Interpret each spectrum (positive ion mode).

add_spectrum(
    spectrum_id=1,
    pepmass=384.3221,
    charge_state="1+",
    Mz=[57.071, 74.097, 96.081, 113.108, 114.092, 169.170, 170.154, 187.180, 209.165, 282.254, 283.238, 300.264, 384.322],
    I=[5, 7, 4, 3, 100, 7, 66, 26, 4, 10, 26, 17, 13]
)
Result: C21H42N3O3+; most likely C21H41N3O3 as [M+H]+. No structure assigned. Likely class: Fatty Acyls. (p = 0.99). Retention time: 6.3 min.
Fragment ions: m/z 57.071 C4H9+ | m/z 74.097 C4H12N+ | m/z 96.081 C6H10N+ | m/z 114.092 C6H12NO+ | m/z 169.170 C10H21N2+ | m/z 170.154 C10H20NO+ | m/z 187.180 C10H23N2O+ | m/z 209.165 C12H21N2O+ | m/z 282.254 C16H32N3O+ | m/z 283.238 C16H31N2O2+ | m/z 384.322 C21H42N3O3+ precursor

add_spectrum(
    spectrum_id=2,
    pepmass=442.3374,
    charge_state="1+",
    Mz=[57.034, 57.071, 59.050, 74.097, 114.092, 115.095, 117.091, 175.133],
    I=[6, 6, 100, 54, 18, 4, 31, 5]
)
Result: The ion is C21H48NO8+. Likely class: Organooxygen compounds. (p = 0.93). Retention time: 6.2 min.
Fragment ions: m/z 57.034 C3H5O+ | m/z 57.071 C4H9+ | m/z 59.050 C3H7O+ | m/z 117.091 C6H13O2+ | m/z 175.133 C9H19O3+

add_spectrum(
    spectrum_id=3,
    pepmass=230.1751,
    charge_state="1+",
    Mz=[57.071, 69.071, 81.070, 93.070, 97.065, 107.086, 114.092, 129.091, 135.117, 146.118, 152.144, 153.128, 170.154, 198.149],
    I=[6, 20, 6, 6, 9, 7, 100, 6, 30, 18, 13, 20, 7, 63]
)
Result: C12H24NO3+; most likely C12H23NO3 as [M+H]+. No structure assigned. Likely class: Fatty Acyls. (p = 0.95). Retention time: 6.7 min.
Fragment ions: m/z 57.071 C4H9+ | m/z 69.071 C5H9+ | m/z 81.070 C6H9+ | m/z 93.070 C7H9+ | m/z 97.065 C6H9O+ | m/z 107.086 C8H11+ | m/z 114.092 C6H12NO+ | m/z 129.091 C7H13O2+ | m/z 135.117 C10H15+ (C2H9NO3 lost) | m/z 146.118 C7H16NO2+ (C5H8O lost) | m/z 152.144 C10H18N+ (C2H6O3 lost) | m/z 153.128 C10H17O+ (C2H7NO2 lost) | m/z 170.154 C10H20NO+ (C2H4O2 lost) | m/z 198.149 C11H20NO2+ (CH4O lost)

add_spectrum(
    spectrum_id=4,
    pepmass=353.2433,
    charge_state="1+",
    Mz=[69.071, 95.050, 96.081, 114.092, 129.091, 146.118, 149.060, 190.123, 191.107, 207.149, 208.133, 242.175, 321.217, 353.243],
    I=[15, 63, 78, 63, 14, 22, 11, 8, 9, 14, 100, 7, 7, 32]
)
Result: The ion is C19H33N2O4+. Likely class: Fatty Acyls. (p = 0.99). Retention time: 6.6 min.
Fragment ions: m/z 69.071 C5H9+ | m/z 95.050 C6H7O+ | m/z 96.081 C6H10N+ | m/z 114.092 C6H12NO+ | m/z 129.091 C7H13O2+ | m/z 146.118 C7H16NO2+ | m/z 149.060 C9H9O2+ | m/z 190.123 C12H16NO+ | m/z 191.107 C12H15O2+ | m/z 207.149 C12H19N2O+ | m/z 208.133 C12H18NO2+ | m/z 242.175 C13H24NO3+ | m/z 353.243 C19H33N2O4+ precursor

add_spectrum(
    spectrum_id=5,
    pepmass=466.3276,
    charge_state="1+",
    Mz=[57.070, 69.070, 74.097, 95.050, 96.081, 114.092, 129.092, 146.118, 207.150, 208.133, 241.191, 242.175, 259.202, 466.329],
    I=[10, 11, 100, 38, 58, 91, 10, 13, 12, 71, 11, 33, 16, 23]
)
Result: Formula C25H43N3O5 ([M+H]+), rings plus double bonds: 6. No structure assigned. Retention time: 6.7 min.
Fragment ions: m/z 57.070 C4H9+ | m/z 69.070 C5H9+ | m/z 74.097 C4H12N+ | m/z 95.050 C6H7O+ | m/z 96.081 C6H10N+ | m/z 114.092 C6H12NO+ | m/z 129.092 C7H13O2+ | m/z 146.118 C7H16NO2+ | m/z 207.150 C12H19N2O+ | m/z 208.133 C12H18NO2+ | m/z 241.191 C13H25N2O2+ | m/z 242.175 C13H24NO3+ | m/z 259.202 C13H27N2O3+ | m/z 466.329 C25H44N3O5+ precursor

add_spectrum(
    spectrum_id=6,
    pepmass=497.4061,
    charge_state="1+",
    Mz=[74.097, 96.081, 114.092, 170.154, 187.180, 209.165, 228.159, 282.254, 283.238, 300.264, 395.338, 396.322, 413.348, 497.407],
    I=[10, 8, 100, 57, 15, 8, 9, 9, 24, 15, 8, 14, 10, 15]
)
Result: C27H53N4O4+; most likely C27H52N4O4 as [M+H]+. No structure assigned. Likely class: Fatty Acyls. (p = 0.97). Retention time: 6.4 min.
Fragment ions: m/z 74.097 C4H12N+ | m/z 96.081 C6H10N+ | m/z 114.092 C6H12NO+ | m/z 170.154 C10H20NO+ | m/z 187.180 C10H23N2O+ | m/z 209.165 C12H21N2O+ | m/z 228.159 C12H22NO3+ | m/z 282.254 C16H32N3O+ | m/z 283.238 C16H31N2O2+ | m/z 300.264 C16H34N3O2+ | m/z 396.322 C22H42N3O3+ | m/z 497.407 C27H53N4O4+ precursor

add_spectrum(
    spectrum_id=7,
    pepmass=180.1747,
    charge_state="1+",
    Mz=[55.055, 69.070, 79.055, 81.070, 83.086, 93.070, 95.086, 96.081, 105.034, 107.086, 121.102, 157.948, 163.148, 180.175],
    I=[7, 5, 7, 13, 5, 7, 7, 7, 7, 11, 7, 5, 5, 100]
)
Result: The ion is C12H22N+. May be an in-source fragment. (p = 1.00). Retention time: 6.8 min.
Fragment ions: m/z 55.055 C4H7+ | m/z 69.070 C5H9+ | m/z 79.055 C6H7+ | m/z 81.070 C6H9+ (C6H13N lost) | m/z 83.086 C6H11+ (C6H11N lost) | m/z 93.070 C7H9+ (C5H13N lost) | m/z 95.086 C7H11+ (C5H11N lost) | m/z 96.081 C6H10N+ (C6H12 lost) | m/z 107.086 C8H11+ (C4H11N lost) | m/z 121.102 C9H13+ (C3H9N lost) | m/z 163.148 C12H19+ (NH3 lost) | m/z 180.175 C12H22N+ precursor

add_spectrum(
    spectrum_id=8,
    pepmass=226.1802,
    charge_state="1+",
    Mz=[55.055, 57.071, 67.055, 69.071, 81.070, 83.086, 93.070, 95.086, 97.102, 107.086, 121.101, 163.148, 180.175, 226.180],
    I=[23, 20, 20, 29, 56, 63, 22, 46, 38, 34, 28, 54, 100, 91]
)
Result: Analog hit: FA 13:1;O2 | [M+H-H2O]+ | delta -0.9840 | +HN -O. 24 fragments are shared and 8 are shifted. Ion formula C13H24NO2+. Likely change: O replaced by NH (such as acid to amide). The link is tentative. Retention time: 6.8 min.
Fragment ions: m/z 55.055 C4H7+ | m/z 57.071 C4H9+ | m/z 67.055 C5H7+ | m/z 69.071 C5H9+ | m/z 81.070 C6H9+ | m/z 83.086 C6H11+ | m/z 93.070 C7H9+ | m/z 95.086 C7H11+ | m/z 97.102 C7H13+ | m/z 107.086 C8H11+ | m/z 121.101 C9H13+ | m/z 163.148 C12H19+ (CH5NO2 lost) | m/z 180.175 C12H22N+ (CH2O2 lost) | m/z 226.180 C13H24NO2+ precursor

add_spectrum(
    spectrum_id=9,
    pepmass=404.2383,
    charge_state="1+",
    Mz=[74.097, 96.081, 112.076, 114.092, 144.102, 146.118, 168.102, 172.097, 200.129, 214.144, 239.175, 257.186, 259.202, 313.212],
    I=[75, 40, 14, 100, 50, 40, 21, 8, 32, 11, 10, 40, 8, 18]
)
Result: C18H34N3O7+; most likely C18H33N3O7 as [M+H]+. No structure assigned. (p = 0.91). Retention time: 6.5 min.
Fragment ions: m/z 74.097 C4H12N+ | m/z 96.081 C6H10N+ | m/z 112.076 C6H10NO+ | m/z 114.092 C6H12NO+ | m/z 144.102 C7H14NO2+ | m/z 146.118 C7H16NO2+ | m/z 168.102 C9H14NO2+ | m/z 172.097 C8H14NO3+ | m/z 200.129 C10H18NO3+ | m/z 214.144 C11H20NO3+ | m/z 239.175 C13H23N2O2+ | m/z 257.186 C13H25N2O3+ | m/z 259.202 C13H27N2O3+ | m/z 313.212 C16H29N2O4+ (C2H5NO3 lost)

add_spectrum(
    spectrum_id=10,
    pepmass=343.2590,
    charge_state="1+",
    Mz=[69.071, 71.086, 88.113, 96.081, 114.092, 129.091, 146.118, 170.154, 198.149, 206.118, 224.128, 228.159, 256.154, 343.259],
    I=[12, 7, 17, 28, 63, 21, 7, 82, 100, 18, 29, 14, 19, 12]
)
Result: The ion is C18H35N2O4+. (p = 1.00). Retention time: 6.6 min.
Fragment ions: m/z 69.071 C5H9+ | m/z 71.086 C5H11+ | m/z 88.113 C5H14N+ | m/z 96.081 C6H10N+ | m/z 114.092 C6H12NO+ | m/z 129.091 C7H13O2+ | m/z 146.118 C7H16NO2+ | m/z 170.154 C10H20NO+ | m/z 198.149 C11H20NO2+ | m/z 228.159 C12H22NO3+ | m/z 256.154 C13H22NO4+ (C5H13N lost) | m/z 343.259 C18H35N2O4+ precursor

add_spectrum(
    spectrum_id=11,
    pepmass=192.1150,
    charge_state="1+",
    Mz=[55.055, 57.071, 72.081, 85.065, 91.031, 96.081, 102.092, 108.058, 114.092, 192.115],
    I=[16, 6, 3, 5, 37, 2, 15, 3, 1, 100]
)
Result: C9H19ClNO+; most likely C9H18ClNO as [M+H]+. No structure assigned. (p = 0.98). Retention time: 6.1 min.
Fragment ions: m/z 55.055 C4H7+ | m/z 57.071 C4H9+ | m/z 72.081 C4H10N+ | m/z 85.065 C5H9O+ | m/z 91.031 C4H8Cl+ | m/z 96.081 C6H10N+ (C3H9ClO lost) | m/z 102.092 C5H12NO+ (C4H7Cl lost) | m/z 108.058 C4H11ClN+ (C5H8O lost) | m/z 192.115 C9H19ClNO+ precursor
Possible structures for C9H18ClNO [M+H]+ (probability): N-(4-chlorobutyl)pentanamide, CCCCC(=O)NCCCCCl, p=0.43 | N-(4-chlorobutyl)-3-methylbutanamide, CC(C)CC(=O)NCCCCCl, p=0.18 | none of these, p=0.39

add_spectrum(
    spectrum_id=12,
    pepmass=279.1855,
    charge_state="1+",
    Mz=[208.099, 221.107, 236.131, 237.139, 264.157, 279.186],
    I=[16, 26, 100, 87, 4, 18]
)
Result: C19H23N2+; most likely C19H22N2 as [M+H]+. No structure assigned. (p = 0.90). Retention time: 6.4 min.
Fragment ions: m/z 208.099 C14H12N2+• | m/z 221.107 C15H13N2+ (C4H10 lost) | m/z 236.131 C16H16N2+• | m/z 237.139 C16H17N2+ (C3H6 lost) | m/z 279.186 C19H23N2+ precursor
Possible structures for C19H22N2 [M+H]+ (probability): CCN(c1ccc(-c2cc3ccccc3[nH]2)cc1)C(C)C (in silico), p=0.10 | none of these, p=0.90

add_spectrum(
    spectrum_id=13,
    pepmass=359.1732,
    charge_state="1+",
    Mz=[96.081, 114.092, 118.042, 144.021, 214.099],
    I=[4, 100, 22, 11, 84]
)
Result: No annotation. Retention time: 6.2 min.

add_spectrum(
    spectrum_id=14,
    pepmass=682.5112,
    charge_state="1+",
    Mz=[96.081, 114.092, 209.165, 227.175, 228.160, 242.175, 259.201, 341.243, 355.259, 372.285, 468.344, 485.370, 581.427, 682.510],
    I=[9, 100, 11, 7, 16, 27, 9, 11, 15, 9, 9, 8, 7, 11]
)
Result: C36H68N5O7+; most likely C36H67N5O7 as [M+H]+. No structure assigned. Likely class: Fatty Acyls. (p = 0.95). Retention time: 6.5 min.
Fragment ions: m/z 96.081 C6H10N+ | m/z 114.092 C6H12NO+ | m/z 209.165 C12H21N2O+ | m/z 228.160 C12H22NO3+ | m/z 242.175 C13H24NO3+ | m/z 259.201 C13H27N2O3+ | m/z 341.243 C16H31N5O3+• | m/z 355.259 C17H33N5O3+• | m/z 468.344 C25H46N3O5+ | m/z 485.370 C25H49N4O5+ | m/z 581.427 C31H57N4O6+ | m/z 682.510 C36H68N5O7+ precursor

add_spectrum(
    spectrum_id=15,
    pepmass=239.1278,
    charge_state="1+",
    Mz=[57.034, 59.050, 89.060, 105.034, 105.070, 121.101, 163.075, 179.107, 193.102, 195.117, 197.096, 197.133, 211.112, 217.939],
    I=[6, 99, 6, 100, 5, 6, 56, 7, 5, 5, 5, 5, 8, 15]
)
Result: C13H19O4+; most likely C13H18O4 as [M+H]+. No structure assigned. (p = 0.94). Retention time: 6.7 min.
Fragment ions: m/z 57.034 C3H5O+ | m/z 59.050 C3H7O+ | m/z 89.060 C4H9O2+ | m/z 105.034 C7H5O+ | m/z 105.070 C8H9+ | m/z 121.101 C9H13+ | m/z 163.075 C10H11O2+ (C3H8O2 lost) | m/z 179.107 C11H15O2+ (C2H4O2 lost)
Possible structures for C13H18O4 [M+H]+ (probability): 2-[2-(2-methoxyethoxy)ethoxy]-1-phenylethanone, COCCOCCOCC(=O)c1ccccc1, p=0.14 | 1-(2-hydroxypropoxy)propan-2-yl benzoate, CC(O)COCC(C)OC(=O)c1ccccc1, p=0.09 | none of these, p=0.77

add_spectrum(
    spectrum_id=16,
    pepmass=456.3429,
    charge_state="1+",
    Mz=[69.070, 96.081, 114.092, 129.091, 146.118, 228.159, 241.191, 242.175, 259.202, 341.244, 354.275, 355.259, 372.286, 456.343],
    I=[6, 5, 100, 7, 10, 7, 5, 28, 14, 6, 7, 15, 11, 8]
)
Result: C24H46N3O5+; most likely C24H45N3O5 as [M+H]+. No structure assigned. (p = 0.98). Retention time: 6.3 min.
Fragment ions: m/z 69.070 C5H9+ | m/z 96.081 C6H10N+ | m/z 114.092 C6H12NO+ | m/z 129.091 C7H13O2+ | m/z 146.118 C7H16NO2+ | m/z 228.159 C12H22NO3+ | m/z 241.191 C13H25N2O2+ | m/z 242.175 C13H24NO3+ | m/z 259.202 C13H27N2O3+ | m/z 341.244 C18H33N2O4+ | m/z 456.343 C24H46N3O5+ precursor

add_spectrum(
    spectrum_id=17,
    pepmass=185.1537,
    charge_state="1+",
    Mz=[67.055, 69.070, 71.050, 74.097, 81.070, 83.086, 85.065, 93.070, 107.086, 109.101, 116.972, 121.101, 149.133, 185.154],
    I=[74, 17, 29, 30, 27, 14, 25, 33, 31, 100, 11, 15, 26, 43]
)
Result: C11H21O2+; most likely C11H20O2 as [M+H]+. No structure assigned. (p = 0.92). Retention time: 6.8 min.
Fragment ions: m/z 67.055 C5H7+ | m/z 69.070 C5H9+ | m/z 71.050 C4H7O+ | m/z 81.070 C6H9+ | m/z 83.086 C6H11+ | m/z 85.065 C5H9O+ | m/z 93.070 C7H9+ (C4H12O2 lost) | m/z 107.086 C8H11+ (C3H10O2 lost) | m/z 109.101 C8H13+ (C3H8O2 lost) | m/z 121.101 C9H13+ (C2H8O2 lost) | m/z 149.133 C11H17+ (2 H2O lost) | m/z 185.154 C11H21O2+ precursor

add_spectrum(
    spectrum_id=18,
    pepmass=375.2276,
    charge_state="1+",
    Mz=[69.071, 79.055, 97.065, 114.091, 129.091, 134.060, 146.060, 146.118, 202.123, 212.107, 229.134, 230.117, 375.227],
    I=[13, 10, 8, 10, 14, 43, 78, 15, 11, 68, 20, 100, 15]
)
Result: C21H31N2O4+; most likely C21H30N2O4 as [M+H]+. No structure assigned. (p = 0.95). Retention time: 6.6 min.
Fragment ions: m/z 69.071 C5H9+ | m/z 79.055 C6H7+ | m/z 97.065 C6H9O+ | m/z 114.091 C6H12NO+ | m/z 129.091 C7H13O2+ | m/z 134.060 C8H8NO+ | m/z 146.060 C9H8NO+ | m/z 146.118 C7H16NO2+ | m/z 202.123 C13H16NO+ | m/z 212.107 C14H14NO+ | m/z 229.134 C14H17N2O+ | m/z 230.117 C14H16NO2+ | m/z 375.227 C21H31N2O4+ precursor

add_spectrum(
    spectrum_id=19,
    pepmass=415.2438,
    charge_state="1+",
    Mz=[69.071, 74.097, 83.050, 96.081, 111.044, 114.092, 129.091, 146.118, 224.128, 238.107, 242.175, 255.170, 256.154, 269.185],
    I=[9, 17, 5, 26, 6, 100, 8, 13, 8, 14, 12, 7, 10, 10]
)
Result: C20H35N2O7+; most likely C20H34N2O7 as [M+H]+. No structure assigned. Likely class: Carboxylic acids and derivatives. (p = 0.96). Retention time: 6.3 min.
Fragment ions: m/z 69.071 C5H9+ | m/z 74.097 C4H12N+ | m/z 83.050 C5H7O+ | m/z 96.081 C6H10N+ | m/z 111.044 C6H7O2+ | m/z 114.092 C6H12NO+ | m/z 129.091 C7H13O2+ | m/z 146.118 C7H16NO2+ | m/z 224.128 C12H18NO3+ | m/z 242.175 C13H24NO3+ | m/z 256.154 C13H22NO4+

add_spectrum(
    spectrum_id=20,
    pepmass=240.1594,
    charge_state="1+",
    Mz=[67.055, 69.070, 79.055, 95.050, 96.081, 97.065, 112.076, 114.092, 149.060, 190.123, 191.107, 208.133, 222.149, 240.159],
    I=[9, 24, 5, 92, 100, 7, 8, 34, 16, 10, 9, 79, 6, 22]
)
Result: The ion is C13H22NO3+. (p = 1.00). Retention time: 6.7 min.
Fragment ions: m/z 67.055 C5H7+ | m/z 69.070 C5H9+ | m/z 79.055 C6H7+ | m/z 95.050 C6H7O+ | m/z 96.081 C6H10N+ | m/z 97.065 C6H9O+ | m/z 112.076 C6H10NO+ | m/z 114.092 C6H12NO+ | m/z 190.123 C12H16NO+ (CH6O2 lost) | m/z 191.107 C12H15O2+ (CH7NO lost) | m/z 208.133 C12H18NO2+ (CH4O lost) | m/z 222.149 C13H20NO2+ (H2O lost) | m/z 240.159 C13H22NO3+ precursor

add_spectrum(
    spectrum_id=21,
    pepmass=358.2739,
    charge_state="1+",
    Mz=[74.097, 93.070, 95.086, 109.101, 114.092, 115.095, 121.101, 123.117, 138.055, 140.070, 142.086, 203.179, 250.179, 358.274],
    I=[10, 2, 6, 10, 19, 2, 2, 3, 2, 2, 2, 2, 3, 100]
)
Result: C23H36NO2+; most likely C23H35NO2 as [M+H]+. No structure assigned. (p = 0.85). Retention time: 6.6 min.
Fragment ions: m/z 74.097 C4H12N+ | m/z 93.070 C7H9+ | m/z 95.086 C7H11+ | m/z 109.101 C8H13+ | m/z 114.092 C6H12NO+ | m/z 121.101 C9H13+ | m/z 123.117 C9H15+ | m/z 138.055 C7H8NO2+ | m/z 140.070 C7H10NO2+ | m/z 142.086 C7H12NO2+ | m/z 203.179 C15H23+ | m/z 358.274 C23H36NO2+ precursor

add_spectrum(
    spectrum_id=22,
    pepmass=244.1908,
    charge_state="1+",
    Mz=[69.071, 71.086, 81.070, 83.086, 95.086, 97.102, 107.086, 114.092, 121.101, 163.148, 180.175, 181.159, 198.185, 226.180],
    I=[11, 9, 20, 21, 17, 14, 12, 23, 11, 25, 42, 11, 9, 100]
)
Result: C13H26NO3+; most likely C13H25NO3 as [M+H]+. No structure assigned. Likely class: Fatty Acyls. (p = 0.98). Retention time: 6.7 min.
Fragment ions: m/z 69.071 C5H9+ | m/z 71.086 C5H11+ | m/z 81.070 C6H9+ | m/z 83.086 C6H11+ | m/z 95.086 C7H11+ | m/z 97.102 C7H13+ | m/z 107.086 C8H11+ | m/z 114.092 C6H12NO+ | m/z 121.101 C9H13+ | m/z 163.148 C12H19+ (CH7NO3 lost) | m/z 180.175 C12H22N+ (CH2O2 + H2O lost) | m/z 181.159 C12H21O+ (CH5NO2 lost) | m/z 198.185 C12H24NO+ (CH2O2 lost) | m/z 226.180 C13H24NO2+ (H2O lost)
Possible structures for C13H25NO3 [M+H]+ (probability): 13-amino-13-oxotridecanoic acid, NC(=O)CCCCCCCCCCCC(=O)O (in silico), p=0.21 | none of these, p=0.79

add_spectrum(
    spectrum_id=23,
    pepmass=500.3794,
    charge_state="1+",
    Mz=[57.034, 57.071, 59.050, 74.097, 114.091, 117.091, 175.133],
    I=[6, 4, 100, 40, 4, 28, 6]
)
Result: The ion is C24H54NO9+. Likely class: Organooxygen compounds. (p = 0.97). Retention time: 6.9 min.
Fragment ions: m/z 57.034 C3H5O+ | m/z 57.071 C4H9+ | m/z 59.050 C3H7O+ | m/z 117.091 C6H13O2+ | m/z 175.133 C9H19O3+

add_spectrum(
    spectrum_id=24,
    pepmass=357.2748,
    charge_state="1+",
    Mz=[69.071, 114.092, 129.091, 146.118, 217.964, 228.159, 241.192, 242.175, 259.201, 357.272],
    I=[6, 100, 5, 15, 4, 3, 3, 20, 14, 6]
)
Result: C19H37N2O4+; most likely C19H36N2O4 as [M+H]+. No structure assigned. Likely class: Fatty Acyls. (p = 0.95). Retention time: 7.0 min.
Fragment ions: m/z 69.071 C5H9+ | m/z 114.092 C6H12NO+ | m/z 129.091 C7H13O2+ | m/z 146.118 C7H16NO2+ | m/z 242.175 C13H24NO3+ | m/z 259.201 C13H27N2O3+ (C6H10O lost) | m/z 357.272 C19H37N2O4+ precursor

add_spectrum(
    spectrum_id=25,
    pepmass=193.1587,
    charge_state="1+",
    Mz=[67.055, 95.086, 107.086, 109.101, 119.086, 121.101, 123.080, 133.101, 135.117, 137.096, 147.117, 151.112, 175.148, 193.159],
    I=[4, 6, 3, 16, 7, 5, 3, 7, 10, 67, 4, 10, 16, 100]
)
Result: C13H21O+; most likely C13H20O as [M+H]+. No structure assigned. (p = 0.79). Retention time: 6.6 min.
Fragment ions: m/z 67.055 C5H7+ | m/z 95.086 C7H11+ (C6H10O lost) | m/z 107.086 C8H11+ (C5H10O lost) | m/z 109.101 C8H13+ (C5H8O lost) | m/z 119.086 C9H11+ (C4H10O lost) | m/z 121.101 C9H13+ (C4H8O lost) | m/z 123.080 C8H11O+ (C5H10 lost) | m/z 133.101 C10H13+ (C3H8O lost) | m/z 135.117 C10H15+ (C3H6O lost) | m/z 137.096 C9H13O+ (C4H8 lost) | m/z 147.117 C11H15+ (C2H6O lost) | m/z 151.112 C10H15O+ (C3H6 lost) | m/z 175.148 C13H19+ (H2O lost) | m/z 193.159 C13H21O+ precursor
Possible structures for C13H20O [M+H]+ (probability): Ionone, CC(=O)C=CC1C(C)=CCCC1(C)C, p=0.42 | 3,5,5-trimethyl-6-(2-methylprop-1-enyl)cyclohex-3-en-1-one, CC(C)=CC1C(=O)CC(C)=CC1(C)C, p=0.04 | none of these, p=0.54

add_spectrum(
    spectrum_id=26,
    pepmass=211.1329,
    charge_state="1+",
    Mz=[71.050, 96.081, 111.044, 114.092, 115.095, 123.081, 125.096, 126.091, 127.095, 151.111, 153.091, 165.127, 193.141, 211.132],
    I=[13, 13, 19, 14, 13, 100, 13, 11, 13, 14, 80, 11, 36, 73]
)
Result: The ion is C12H19O3+. (p = 0.99). Retention time: 6.1 min.
Fragment ions: m/z 71.050 C4H7O+ | m/z 111.044 C6H7O2+ | m/z 123.081 C8H11O+ (C4H8O2 lost) | m/z 125.096 C8H13O+ (C4H6O2 lost) | m/z 151.111 C10H15O+ (C2H4O2 lost) | m/z 153.091 C9H13O2+ (C3H6O lost) | m/z 165.127 C11H17O+ (CH2O2 lost) | m/z 211.132 C12H19O3+ precursor
Possible structures for C12H18O3 [M+H]+ (probability): 2,2,4,6,6-pentamethyl-7,7a-dihydro-1,3-benzodioxol-5-one, CC1=C2OC(C)(C)OC2CC(C)(C)C1=O, p=0.04 | 3,4-dibutylfuran-2,5-dione, CCCCC1=C(CCCC)C(=O)OC1=O, p=0.04 | 3-ethyl-4-hexylfuran-2,5-dione, CCCCCCC1=C(CC)C(=O)OC1=O, p=0.03 | none of these, p=0.89

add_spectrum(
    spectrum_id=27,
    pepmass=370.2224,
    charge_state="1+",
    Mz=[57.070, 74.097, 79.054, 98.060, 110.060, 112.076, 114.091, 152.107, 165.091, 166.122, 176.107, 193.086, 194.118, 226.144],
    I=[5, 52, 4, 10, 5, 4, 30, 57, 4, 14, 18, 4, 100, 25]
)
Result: The ion is C19H32NO6+. (p = 0.99). Retention time: 6.6 min.
Fragment ions: m/z 57.070 C4H9+ | m/z 74.097 C4H12N+ | m/z 98.060 C5H8NO+ | m/z 110.060 C6H8NO+ | m/z 112.076 C6H10NO+ | m/z 114.091 C6H12NO+ | m/z 152.107 C9H14NO+ | m/z 166.122 C10H16NO+ | m/z 176.107 C11H14NO+ | m/z 193.086 C11H13O3+ | m/z 194.118 C11H16NO2+ | m/z 226.144 C12H20NO3+

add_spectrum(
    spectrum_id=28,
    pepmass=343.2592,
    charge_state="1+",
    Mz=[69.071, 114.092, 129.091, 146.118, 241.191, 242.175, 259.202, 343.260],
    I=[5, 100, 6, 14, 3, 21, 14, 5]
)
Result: C18H35N2O4+; most likely C18H34N2O4 as [M+H]+. No structure assigned. Likely class: Fatty Acyls. (p = 0.98). Retention time: 6.3 min.
Fragment ions: m/z 69.071 C5H9+ | m/z 114.092 C6H12NO+ | m/z 129.091 C7H13O2+ | m/z 146.118 C7H16NO2+ | m/z 242.175 C13H24NO3+ | m/z 259.202 C13H27N2O3+ (C5H8O lost) | m/z 343.260 C18H35N2O4+ precursor

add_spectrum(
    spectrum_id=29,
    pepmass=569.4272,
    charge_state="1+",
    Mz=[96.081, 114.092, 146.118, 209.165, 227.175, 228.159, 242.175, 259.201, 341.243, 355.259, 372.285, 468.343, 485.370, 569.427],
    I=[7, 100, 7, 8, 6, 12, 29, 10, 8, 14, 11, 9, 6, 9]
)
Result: C30H57N4O6+; most likely C30H56N4O6 as [M+H]+. No structure assigned. Likely class: Fatty Acyls. (p = 0.99). Retention time: 6.4 min.
Fragment ions: m/z 96.081 C6H10N+ | m/z 114.092 C6H12NO+ | m/z 146.118 C7H16NO2+ | m/z 209.165 C12H21N2O+ | m/z 227.175 C12H23N2O2+ | m/z 228.159 C12H22NO3+ | m/z 242.175 C13H24NO3+ | m/z 259.201 C13H27N2O3+ | m/z 485.370 C25H49N4O5+ (C5H8O lost) | m/z 569.427 C30H57N4O6+ precursor
Possible structures for C30H56N4O6 [M+H]+ (probability): CCCCC(=O)NCCCCCC(=O)NCCCCCC(=O)NCCCCCC(=O)NCCCCCC(=O)OC (in silico), p=0.14 | none of these, p=0.86

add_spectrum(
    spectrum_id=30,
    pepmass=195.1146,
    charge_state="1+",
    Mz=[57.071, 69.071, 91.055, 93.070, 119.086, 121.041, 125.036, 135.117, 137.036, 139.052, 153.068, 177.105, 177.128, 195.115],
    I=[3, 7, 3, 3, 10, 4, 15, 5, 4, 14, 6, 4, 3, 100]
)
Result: C8H20O3P+; most likely C8H19O3P as [M+H]+. No structure assigned. Likely class: Organic phosphonic acids and derivatives. (p = 0.96). Retention time: 6.4 min.
Fragment ions: m/z 57.071 C4H9+ | m/z 69.071 C5H9+ | m/z 91.055 C7H7+ | m/z 93.070 C7H9+ | m/z 125.036 C3H10O3P+ (C5H10 lost) | m/z 137.036 C4H10O3P+ (C4H10 lost) | m/z 139.052 C4H12O3P+ (C4H8 lost) | m/z 153.068 C5H14O3P+ (C3H6 lost) | m/z 195.115 C8H20O3P+ precursor
Possible structures for C8H19O3P [M+H]+ (probability): Octylphosphonic acid, CCCCCCCCP(=O)(O)O, p=0.27 | none of these, p=0.73

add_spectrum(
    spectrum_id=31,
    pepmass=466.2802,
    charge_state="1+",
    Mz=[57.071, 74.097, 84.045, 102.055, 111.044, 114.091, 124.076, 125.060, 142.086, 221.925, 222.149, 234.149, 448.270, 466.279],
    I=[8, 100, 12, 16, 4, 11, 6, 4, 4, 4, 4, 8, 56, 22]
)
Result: Tentative composition C25H40NO7+. (p = 0.67). Retention time: 6.2 min.
Fragment ions: m/z 57.071 C4H9+ | m/z 74.097 C4H12N+ | m/z 84.045 C4H6NO+ | m/z 102.055 C4H8NO2+ | m/z 114.091 C6H12NO+ | m/z 124.076 C7H10NO+ | m/z 125.060 C7H9O2+ | m/z 142.086 C7H12NO2+ | m/z 222.149 C13H20NO2+ | m/z 234.149 C14H20NO2+ | m/z 448.270 C25H38NO6+ (H2O lost) | m/z 466.279 C25H40NO7+ precursor

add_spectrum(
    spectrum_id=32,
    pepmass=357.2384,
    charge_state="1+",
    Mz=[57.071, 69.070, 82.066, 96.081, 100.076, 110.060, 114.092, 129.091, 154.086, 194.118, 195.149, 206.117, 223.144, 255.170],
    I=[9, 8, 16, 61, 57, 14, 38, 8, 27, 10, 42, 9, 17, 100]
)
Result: C18H33N2O5+; most likely C18H32N2O5 as [M+H]+. No structure assigned. (p = 0.95). Retention time: 6.9 min.
Fragment ions: m/z 57.071 C4H9+ | m/z 69.070 C5H9+ | m/z 82.066 C5H8N+ | m/z 96.081 C6H10N+ | m/z 100.076 C5H10NO+ | m/z 110.060 C6H8NO+ | m/z 114.092 C6H12NO+ | m/z 129.091 C7H13O2+ | m/z 154.086 C8H12NO2+ | m/z 194.118 C11H16NO2+ | m/z 195.149 C11H19N2O+ | m/z 223.144 C12H19N2O2+ | m/z 255.170 C13H23N2O3+

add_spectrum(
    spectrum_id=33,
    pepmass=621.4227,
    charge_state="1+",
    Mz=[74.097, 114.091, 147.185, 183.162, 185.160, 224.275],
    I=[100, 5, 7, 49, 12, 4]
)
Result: Not annotated. Retention time: 6.9 min.

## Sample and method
Source given for the study: environmental samples
MS platform: Q Exactive HF
Study design: Dissolved organic matter extracted from seawater by PPL solid-phase extraction was profiled by untargeted LC-MS/MS in positive mode. Samples include ocean casts and shipboard incubation experiments (E1-E3) with time zero and final or later time points.
Preparation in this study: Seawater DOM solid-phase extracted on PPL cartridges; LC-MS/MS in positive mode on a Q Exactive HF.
Setting: incubation experiment E1
Material: seawater dissolved organic matter
Extract: PPL solid-phase extraction
Method: LC-MS/MS positive mode, Q Exactive HF
Study: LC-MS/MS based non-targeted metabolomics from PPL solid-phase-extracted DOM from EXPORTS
Tags: DOM, LC-MS/MS
